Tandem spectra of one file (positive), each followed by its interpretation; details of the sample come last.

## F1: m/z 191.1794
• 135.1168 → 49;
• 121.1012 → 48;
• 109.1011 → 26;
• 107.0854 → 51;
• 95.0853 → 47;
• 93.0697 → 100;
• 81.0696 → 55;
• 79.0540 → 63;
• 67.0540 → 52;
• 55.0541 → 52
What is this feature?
Ion formula C14H23+; adduct and structure open. Eluted at 540 s.
Peak formulas, by exact mass: m/z 135.1168 C10H15+ (C4H8 lost); m/z 121.1012 C9H13+ (C5H10 lost); m/z 109.1011 C8H13+ (C6H10 lost); m/z 107.0854 C8H11+ (C6H12 lost); m/z 95.0853 C7H11+ (C7H12 lost); m/z 93.0697 C7H9+ (C7H14 lost); m/z 81.0696 C6H9+ (C8H14 lost); m/z 79.0540 C6H7+ (C8H16 lost); m/z 67.0540 C5H7+ (C9H16 lost); m/z 55.0541 C4H7+ (C10H16 lost)

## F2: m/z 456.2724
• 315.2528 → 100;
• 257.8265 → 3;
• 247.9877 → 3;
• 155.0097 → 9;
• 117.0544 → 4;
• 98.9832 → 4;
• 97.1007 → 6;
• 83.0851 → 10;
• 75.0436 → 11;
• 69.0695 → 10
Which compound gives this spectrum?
Ion formula C20H43NO8P+; adduct and structure open. Likely class: Glycerophospholipids. Eluted at 542 s.
Peak formulas, by exact mass: m/z 315.2528 C18H35O4+ (C2H8NO4P lost); m/z 155.0097 C3H8O5P+; m/z 117.0544 C5H9O3+; m/z 98.9832 H4O4P+; m/z 97.1007 C7H13+; m/z 83.0851 C6H11+; m/z 75.0436 C3H7O2+; m/z 69.0695 C5H9+

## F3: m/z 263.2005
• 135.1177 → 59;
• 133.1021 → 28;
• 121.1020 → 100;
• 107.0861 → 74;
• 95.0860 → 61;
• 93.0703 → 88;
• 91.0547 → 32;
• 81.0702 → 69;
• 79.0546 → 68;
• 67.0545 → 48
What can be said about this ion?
Ion formula C17H27O2+; adduct and structure open. Eluted at 544 s.
Peak formulas, by exact mass: m/z 121.1020 C9H13+ (C8H14O2 lost); m/z 107.0861 C8H11+ (C9H16O2 lost); m/z 95.0860 C7H11+ (C10H16O2 lost); m/z 93.0703 C7H9+ (C10H18O2 lost); m/z 91.0547 C7H7+ (C10H20O2 lost); m/z 81.0702 C6H9+ (C11H18O2 lost); m/z 79.0546 C6H7+ (C11H20O2 lost); m/z 67.0545 C5H7+ (C12H20O2 lost)

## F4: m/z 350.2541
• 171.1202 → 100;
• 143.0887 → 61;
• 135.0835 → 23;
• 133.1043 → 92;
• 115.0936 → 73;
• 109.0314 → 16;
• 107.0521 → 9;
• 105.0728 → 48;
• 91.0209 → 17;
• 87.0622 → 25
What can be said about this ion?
No annotation. Eluted at 544 s.

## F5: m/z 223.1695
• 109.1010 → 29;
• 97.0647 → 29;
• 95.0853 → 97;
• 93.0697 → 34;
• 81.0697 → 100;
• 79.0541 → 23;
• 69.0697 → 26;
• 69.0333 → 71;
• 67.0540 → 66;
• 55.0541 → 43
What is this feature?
Ion formula C14H23O2+; adduct and structure open. Eluted at 544 s.
Peak formulas, by exact mass: m/z 109.1010 C8H13+ (C6H10O2 lost); m/z 97.0647 C6H9O+ (C8H14O lost); m/z 95.0853 C7H11+ (C7H12O2 lost); m/z 93.0697 C7H9+ (C7H14O2 lost); m/z 81.0697 C6H9+ (C8H14O2 lost); m/z 79.0541 C6H7+ (C8H16O2 lost); m/z 69.0697 C5H9+ (C9H14O2 lost); m/z 69.0333 C4H5O+ (C10H18O lost); m/z 67.0540 C5H7+ (C9H16O2 lost); m/z 55.0541 C4H7+ (C10H16O2 lost)

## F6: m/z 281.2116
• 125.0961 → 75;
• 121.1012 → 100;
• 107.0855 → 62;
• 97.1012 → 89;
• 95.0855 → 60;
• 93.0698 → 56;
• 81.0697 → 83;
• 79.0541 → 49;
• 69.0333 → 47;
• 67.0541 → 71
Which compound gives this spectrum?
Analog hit: FA 18:3;O2 | [M+H-H2O]+ | delta -12.0000 | -C. That gives C17H29O3+. Treat the relationship as a lead only. Eluted at 545 s.
Peak formulas, by exact mass: m/z 125.0961 C8H13O+ (C9H16O2 lost); m/z 121.1012 C9H13+ (C8H16O3 lost); m/z 107.0855 C8H11+ (C9H18O3 lost); m/z 97.1012 C7H13+ (C10H16O3 lost); m/z 95.0855 C7H11+ (C10H18O3 lost); m/z 93.0698 C7H9+ (C10H20O3 lost); m/z 81.0697 C6H9+; m/z 79.0541 C6H7+; m/z 69.0333 C4H5O+; m/z 67.0541 C5H7+

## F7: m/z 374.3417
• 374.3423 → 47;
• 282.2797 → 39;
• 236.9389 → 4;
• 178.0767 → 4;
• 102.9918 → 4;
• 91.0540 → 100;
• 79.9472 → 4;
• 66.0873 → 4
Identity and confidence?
Ion formula C25H44NO+; adduct and structure open. Eluted at 546 s.
Peak formulas, by exact mass: m/z 374.3423 C25H44NO+ precursor; m/z 282.2797 C18H36NO+ (C7H8 lost); m/z 91.0540 C7H7+
Structure candidates, most likely first: n-benzyloctadecanamide, CCCCCCCCCCCCCCCCCC(=O)NCc1ccccc1 as [M+H]+, p=27%; benzyl-hexadecanoyl-dimethylazanium, CCCCCCCCCCCCCCCC(=O)[N+](C)(C)Cc1ccccc1 as [M]+, p=16%; other, p=57%

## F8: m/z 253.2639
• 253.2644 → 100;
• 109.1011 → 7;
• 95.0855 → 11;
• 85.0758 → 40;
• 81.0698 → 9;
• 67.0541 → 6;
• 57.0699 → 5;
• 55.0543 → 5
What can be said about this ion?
Likely formula C16H32N2 ([M+H]+, ion C16H33N2+). Eluted at 547 s.
Peak formulas, by exact mass: m/z 253.2644 C16H33N2+ precursor; m/z 109.1011 C8H13+ (C8H20N2 lost); m/z 95.0855 C7H11+ (C9H22N2 lost); m/z 85.0758 C4H9N2+ (C12H24 lost); m/z 81.0698 C6H9+ (C10H24N2 lost); m/z 67.0541 C5H7+ (C11H26N2 lost); m/z 57.0699 C4H9+ (C12H24N2 lost); m/z 55.0543 C4H7+ (C12H26N2 lost)

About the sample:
Source: Amycolatopsis japonicum
Acquired on: Orbitrap ID-X
Preparation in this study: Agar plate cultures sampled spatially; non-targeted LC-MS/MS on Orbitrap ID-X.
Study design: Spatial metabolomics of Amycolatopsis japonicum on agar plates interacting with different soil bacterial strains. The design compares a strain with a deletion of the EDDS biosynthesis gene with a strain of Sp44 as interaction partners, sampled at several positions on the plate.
Setting: agar plate
Genotype: EDDS gene deletion mutant
Dataset: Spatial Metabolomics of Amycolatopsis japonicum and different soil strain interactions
